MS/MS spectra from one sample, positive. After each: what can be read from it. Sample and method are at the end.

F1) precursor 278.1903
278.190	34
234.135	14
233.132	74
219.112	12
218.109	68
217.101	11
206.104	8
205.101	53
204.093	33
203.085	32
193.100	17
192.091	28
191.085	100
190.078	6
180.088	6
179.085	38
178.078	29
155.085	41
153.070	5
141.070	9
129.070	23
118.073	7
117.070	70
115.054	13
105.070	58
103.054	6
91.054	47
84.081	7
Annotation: [M+H]+, C20H23N, CN(C)CCC=C1c2ccccc2CCc2ccccc21, Amitriptyline [level 2]. Class: Benzenoids > Dibenzocycloheptenes. RT = 278 s.
Annotated peaks: 278.190 C20H24N+ (precursor) | 233.132 C18H17+ (C2H7N lost) | 205.101 C16H13+ (C4H11N lost) | 193.100 C15H13+ (C5H11N lost) | 191.085 C15H11+ (C5H13N lost) | 179.085 C14H11+ (C6H13N lost) | 155.085 C12H11+ | 153.070 C12H9+ | 141.070 C11H9+ | 129.070 C10H9+ | 117.070 C9H9+ | 115.054 C9H7+ | 105.070 C8H9+ | 103.054 C8H7+ | 91.054 C7H7+ benzyl/tropylium | 84.081 C5H10N+

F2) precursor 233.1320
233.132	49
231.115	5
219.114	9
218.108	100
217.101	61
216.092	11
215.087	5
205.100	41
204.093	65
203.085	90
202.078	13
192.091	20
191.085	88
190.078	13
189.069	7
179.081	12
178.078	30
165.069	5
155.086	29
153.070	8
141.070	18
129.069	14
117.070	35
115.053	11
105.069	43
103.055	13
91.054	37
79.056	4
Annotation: The ion is C18H17+. Likely class: Dibenzocycloheptenes. RT = 278 s.
Annotated peaks: 233.132 C18H17+ (precursor) | 217.101 C17H13+ (CH4 lost) | 205.100 C16H13+ (C2H4 lost) | 203.085 C16H11+ (C2H6 lost) | 191.085 C15H11+ (C3H6 lost) | 189.069 C15H9+ (C3H8 lost) | 165.069 C13H9+ (C5H8 lost) | 155.086 C12H11+ (C6H6 lost) | 153.070 C12H9+ (C6H8 lost) | 141.070 C11H9+ (C7H8 lost) | 129.069 C10H9+ | 117.070 C9H9+ | 115.053 C9H7+ | 105.069 C8H9+ | 103.055 C8H7+ | 91.054 C7H7+

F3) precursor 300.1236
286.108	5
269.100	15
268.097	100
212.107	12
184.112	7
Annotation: Likely formula C17H17NO4 ([M+H]+, ion C17H18NO4+). Likely class: Coumarins and derivatives. RT = 309 s.
Possible structures for C17H17NO4 [M+H]+ (probability): COC(=O)c1cc2cc3c4c(c2oc1=O)CCCN4CCC3 (in silico), p=0.20 | not listed, p=0.80
Annotated peaks: 286.108 C16H16NO4+ (CH2 lost) | 268.097 C16H14NO3+ (CH4O lost) | 212.107 C14H14NO+ (C3H4O3 lost) | 184.112 C13H14N+

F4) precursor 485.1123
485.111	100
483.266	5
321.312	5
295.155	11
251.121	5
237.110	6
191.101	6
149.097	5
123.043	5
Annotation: The ion is C23H21F3N2NaO3S+. Another ion of the same compound would help confirm this. RT = 459 s.
Annotated peaks: 485.111 C23H21F3N2NaO3S+ (precursor) | 149.097 C7H14FO2+

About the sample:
Sample origin: Ceratotherium simum simum
Instrument: maXis
Preparation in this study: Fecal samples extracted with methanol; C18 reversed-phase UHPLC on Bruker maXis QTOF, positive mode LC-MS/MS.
Sample metadata: run type: standard; material: standard mix; method: C18 UHPLC, Bruker maXis QTOF, positive mode; extract: methanol
Dataset: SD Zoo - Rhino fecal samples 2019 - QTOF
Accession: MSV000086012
